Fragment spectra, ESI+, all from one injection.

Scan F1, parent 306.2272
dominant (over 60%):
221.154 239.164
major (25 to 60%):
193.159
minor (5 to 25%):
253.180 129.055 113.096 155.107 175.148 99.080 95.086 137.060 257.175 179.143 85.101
Likely formula C15H28O5 ([M+NH4]+, ion C15H32NO5+). Estimated probability 0.96. tR 7.2 min.

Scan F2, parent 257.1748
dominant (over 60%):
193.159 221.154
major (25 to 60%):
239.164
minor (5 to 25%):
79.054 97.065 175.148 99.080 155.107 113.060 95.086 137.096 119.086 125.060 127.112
Ion formula C14H25O4+; adduct and structure open. Estimated probability 1.00. tR 7.2 min.

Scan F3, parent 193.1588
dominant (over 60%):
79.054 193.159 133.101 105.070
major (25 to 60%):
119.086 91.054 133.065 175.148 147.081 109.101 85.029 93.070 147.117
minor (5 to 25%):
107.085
Ion formula C13H21O+; adduct and structure open. Estimated probability 1.00. Co-elutes with F1, which gives this ion as a fragment: possibly formed in the source. tR 7.2 min.

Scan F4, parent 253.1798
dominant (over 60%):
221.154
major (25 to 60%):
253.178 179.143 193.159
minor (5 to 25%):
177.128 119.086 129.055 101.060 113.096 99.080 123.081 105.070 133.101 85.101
Likely formula C15H24O3 ([M+H]+, ion C15H25O3+). Class: Fatty Acyls. Estimated probability 0.72. tR 7.2 min.

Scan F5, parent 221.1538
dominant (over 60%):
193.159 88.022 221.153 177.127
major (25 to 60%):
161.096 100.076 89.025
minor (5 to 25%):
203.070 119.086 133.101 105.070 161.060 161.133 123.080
Ion formula C14H21O2+; adduct and structure open. Estimated probability 1.00. tR 7.0 min.

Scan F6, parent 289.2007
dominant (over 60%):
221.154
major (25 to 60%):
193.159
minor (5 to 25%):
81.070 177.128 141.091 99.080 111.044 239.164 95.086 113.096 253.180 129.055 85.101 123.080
Likely formula C15H28O5 ([M+H]+, ion C15H29O5+). Estimated probability 1.00. tR 7.0 min.

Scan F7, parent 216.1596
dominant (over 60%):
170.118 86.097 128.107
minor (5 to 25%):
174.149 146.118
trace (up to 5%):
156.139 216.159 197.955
[M+H]+ of C11H21NO3: Ethyl 3-(N-butylacetamido)propionate, CCCCN(CCC(=O)OCC)C(C)=O. Class: Carboxylic acids and derivatives. Estimated probability 0.96. tR 6.9 min.
Candidates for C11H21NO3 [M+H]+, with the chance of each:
  Ethyl 3-(N-butylacetamido)propionate, CCCCN(CCC(=O)OCC)C(C)=O, p=0.96
  other, p=0.04

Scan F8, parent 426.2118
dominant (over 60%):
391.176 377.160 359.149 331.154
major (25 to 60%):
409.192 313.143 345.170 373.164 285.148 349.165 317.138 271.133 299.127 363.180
Ion formula C21H32NO8+; adduct and structure open. Estimated probability 1.00. tR 7.1 min.

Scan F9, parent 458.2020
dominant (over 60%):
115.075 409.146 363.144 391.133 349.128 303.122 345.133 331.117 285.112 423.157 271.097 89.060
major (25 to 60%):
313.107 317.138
Ion formula C21H32NO10+; adduct and structure open. Estimated probability 1.00. tR 7.0 min.

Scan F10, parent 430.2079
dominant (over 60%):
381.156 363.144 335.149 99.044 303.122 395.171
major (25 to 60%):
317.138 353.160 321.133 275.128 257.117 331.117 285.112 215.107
Likely formula C20H28O9 ([M+NH4]+, ion C20H32NO9+). Estimated probability 0.97. tR 7.1 min.

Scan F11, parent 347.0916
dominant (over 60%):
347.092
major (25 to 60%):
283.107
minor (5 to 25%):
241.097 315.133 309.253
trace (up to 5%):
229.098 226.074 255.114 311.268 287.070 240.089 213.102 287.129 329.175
Unknown. tR 6.9 min.

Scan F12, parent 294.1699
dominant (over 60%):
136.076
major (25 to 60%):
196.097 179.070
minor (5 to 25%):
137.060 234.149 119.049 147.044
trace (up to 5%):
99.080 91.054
Ion formula C16H24NO4+; adduct and structure open. Class: Carboxylic acids and derivatives. Estimated probability 1.00. tR 7.3 min.

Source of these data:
Source given for the study: environmental samples
Instrument: Q Exactive
Preparation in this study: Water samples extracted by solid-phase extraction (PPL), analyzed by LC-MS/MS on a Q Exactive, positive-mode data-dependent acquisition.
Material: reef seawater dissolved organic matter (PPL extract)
Setting: coral reef, Moorea
Extract: solid-phase extraction (PPL)
Study: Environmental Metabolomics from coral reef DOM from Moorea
